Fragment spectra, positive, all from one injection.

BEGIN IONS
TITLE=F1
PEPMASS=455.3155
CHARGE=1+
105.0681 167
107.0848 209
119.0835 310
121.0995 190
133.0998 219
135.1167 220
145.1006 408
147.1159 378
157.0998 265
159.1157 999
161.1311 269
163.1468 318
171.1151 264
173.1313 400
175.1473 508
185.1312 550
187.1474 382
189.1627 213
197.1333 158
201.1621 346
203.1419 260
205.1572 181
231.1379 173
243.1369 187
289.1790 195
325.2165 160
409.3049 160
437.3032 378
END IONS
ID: Composition C29H43O4+; not identified further. Confidence 0.99. It comes off at 6.7 min.
Fragment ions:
  437.3032 = C29H41O3+ (loss of H2O)
  409.3049 = C28H41O2+ (loss of CH2O2)
  325.2165 = C22H29O2+
  289.1790 = C18H25O3+
  243.1369 = C16H19O2+
  231.1379 = C15H19O2+
  205.1572 = C14H21O+
  203.1419 = C14H19O+
  201.1621 = C15H21+
  189.1627 = C14H21+
  187.1474 = C14H19+
  185.1312 = C14H17+
  175.1473 = C13H19+
  173.1313 = C13H17+
  171.1151 = C13H15+
  163.1468 = C12H19+
  161.1311 = C12H17+
  159.1157 = C12H15+
  157.0998 = C12H13+
  147.1159 = C11H15+
  145.1006 = C11H13+
  135.1167 = C10H15+
  133.0998 = C10H13+
  121.0995 = C9H13+
  107.0848 = C8H11+
  105.0681 = C8H9+

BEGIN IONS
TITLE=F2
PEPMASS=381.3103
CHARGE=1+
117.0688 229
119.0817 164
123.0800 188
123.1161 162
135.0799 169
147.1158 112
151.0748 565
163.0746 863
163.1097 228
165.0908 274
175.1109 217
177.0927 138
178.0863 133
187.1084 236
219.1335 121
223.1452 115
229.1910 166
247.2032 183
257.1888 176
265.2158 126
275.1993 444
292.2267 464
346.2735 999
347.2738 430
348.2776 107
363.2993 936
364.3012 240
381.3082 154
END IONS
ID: Ion formula probably C22H41N2O3+. Confidence 0.55. It comes off at 6.8 min.
Fragment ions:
  381.3082 = precursor
  363.2993 = C22H39N2O2+ (loss of H2O)
  346.2735 = C22H36NO2+ (loss of H2O + NH3)
  292.2267 = C18H30NO2+ (loss of C4H11NO)
  265.2158 = C17H29O2+
  247.2032 = C17H27O+
  229.1910 = C12H25N2O2+
  178.0863 = C10H12NO2+
  175.1109 = C12H15O+
  165.0908 = C10H13O2+
  163.1097 = C11H15O+
  163.0746 = C10H11O2+
  151.0748 = C9H11O2+
  147.1158 = C11H15+
  135.0799 = C9H11O+
  123.1161 = C9H15+
  123.0800 = C8H11O+
  119.0817 = C4H11N2O2+
  117.0688 = C9H9+

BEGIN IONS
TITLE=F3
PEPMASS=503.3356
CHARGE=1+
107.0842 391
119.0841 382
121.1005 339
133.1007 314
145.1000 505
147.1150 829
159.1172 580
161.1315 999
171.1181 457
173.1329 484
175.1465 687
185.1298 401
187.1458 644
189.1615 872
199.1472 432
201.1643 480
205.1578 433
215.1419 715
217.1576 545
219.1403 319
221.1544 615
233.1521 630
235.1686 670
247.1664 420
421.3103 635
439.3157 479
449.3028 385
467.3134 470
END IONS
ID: Composition C30H47O6+; not identified further. Confidence 0.99. It comes off at 6.8 min.
Fragment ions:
  467.3134 = C30H43O4+ (loss of 2 H2O)
  449.3028 = C30H41O3+ (loss of 3 H2O)
  439.3157 = C29H43O3+ (loss of CH2O2 + H2O)
  421.3103 = C29H41O2+ (loss of CH6O4)
  247.1664 = C16H23O2+
  235.1686 = C15H23O2+
  233.1521 = C15H21O2+
  217.1576 = C15H21O+
  215.1419 = C15H19O+
  205.1578 = C14H21O+
  201.1643 = C15H21+
  199.1472 = C15H19+
  189.1615 = C14H21+
  187.1458 = C14H19+
  175.1465 = C13H19+
  173.1329 = C13H17+
  161.1315 = C12H17+
  159.1172 = C12H15+
  147.1150 = C11H15+
  145.1000 = C11H13+
  133.1007 = C10H13+
  121.1005 = C9H13+
  119.0841 = C9H11+
  107.0842 = C8H11+
Structure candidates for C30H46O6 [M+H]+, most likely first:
  Medicagenic acid, CC1(C)CCC2(C(=O)O)CCC3(C)C(=CCC4C5(C)CC(O)C(O)C(C)(C(=O)O)C5CCC43C)C2C1, p=0.11
  ilexgeninA, CC1CCC2(C(=O)O)CCC3(C)C(=CCC4C5(C)CCC(O)C(C)(C(=O)O)C5CCC43C)C2C1(C)O, p=0.05
  16-Hydroxygypsogenic acid, CC1(C)CCC2(C(=O)O)C(O)CC3(C)C(=CCC4C5(C)CCC(O)C(C)(C(=O)O)C5CCC43C)C2C1, p=0.04
  none of these, p=0.80

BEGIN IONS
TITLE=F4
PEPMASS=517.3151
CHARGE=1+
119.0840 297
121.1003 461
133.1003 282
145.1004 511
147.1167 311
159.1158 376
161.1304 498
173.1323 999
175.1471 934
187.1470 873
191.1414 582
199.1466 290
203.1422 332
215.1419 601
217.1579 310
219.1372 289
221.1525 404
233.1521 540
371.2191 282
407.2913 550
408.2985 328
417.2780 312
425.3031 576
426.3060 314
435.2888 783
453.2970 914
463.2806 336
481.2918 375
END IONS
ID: C30H45O7+; most likely C30H44O7 as [M+H]+. No structure assigned. Confidence 0.96. It comes off at 6.8 min.
Fragment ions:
  481.2918 = C30H41O5+ (loss of 2 H2O)
  463.2806 = C30H39O4+ (loss of 3 H2O)
  453.2970 = C29H41O4+ (loss of CH2O2 + H2O)
  435.2888 = C29H39O3+ (loss of CH6O4)
  425.3031 = C28H41O3+ (loss of C2H4O4)
  417.2780 = C29H37O2+
  408.2985 = C28H40O2+•
  407.2913 = C28H39O2+
  371.2191 = C23H31O4+
  233.1521 = C15H21O2+
  221.1525 = C14H21O2+
  219.1372 = C14H19O2+
  217.1579 = C15H21O+
  215.1419 = C15H19O+
  203.1422 = C14H19O+
  199.1466 = C15H19+
  191.1414 = C13H19O+
  187.1470 = C14H19+
  175.1471 = C13H19+
  173.1323 = C13H17+
  161.1304 = C12H17+
  159.1158 = C12H15+
  147.1167 = C11H15+
  145.1004 = C11H13+
  133.1003 = C10H13+
  121.1003 = C9H13+
  119.0840 = C9H11+

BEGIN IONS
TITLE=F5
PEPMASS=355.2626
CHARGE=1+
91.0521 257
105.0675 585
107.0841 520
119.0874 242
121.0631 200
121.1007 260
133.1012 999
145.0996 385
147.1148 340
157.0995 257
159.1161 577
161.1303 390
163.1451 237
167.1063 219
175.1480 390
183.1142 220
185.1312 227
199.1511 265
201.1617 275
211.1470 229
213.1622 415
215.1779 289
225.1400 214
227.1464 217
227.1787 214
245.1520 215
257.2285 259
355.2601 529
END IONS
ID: Composition C24H35O2+; not identified further. Likely class: Steroids and steroid derivatives. Confidence 0.98. It comes off at 6.8 min.
Fragment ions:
  355.2601 = precursor
  245.1520 = C16H21O2+
  227.1787 = C17H23+
  215.1779 = C16H23+
  213.1622 = C16H21+
  211.1470 = C16H19+
  201.1617 = C15H21+
  185.1312 = C14H17+
  175.1480 = C13H19+
  167.1063 = C10H15O2+
  159.1161 = C12H15+
  157.0995 = C12H13+
  147.1148 = C11H15+
  145.0996 = C11H13+
  133.1012 = C10H13+
  121.1007 = C9H13+
  121.0631 = C8H9O+
  107.0841 = C8H11+

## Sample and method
Sample origin: Mus musculus
Mass spectrometer: maXis
Preparation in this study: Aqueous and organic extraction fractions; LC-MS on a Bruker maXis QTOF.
Extract: aqueous
Material: stool
Dataset: Mouse dataset
Keywords: Mouse
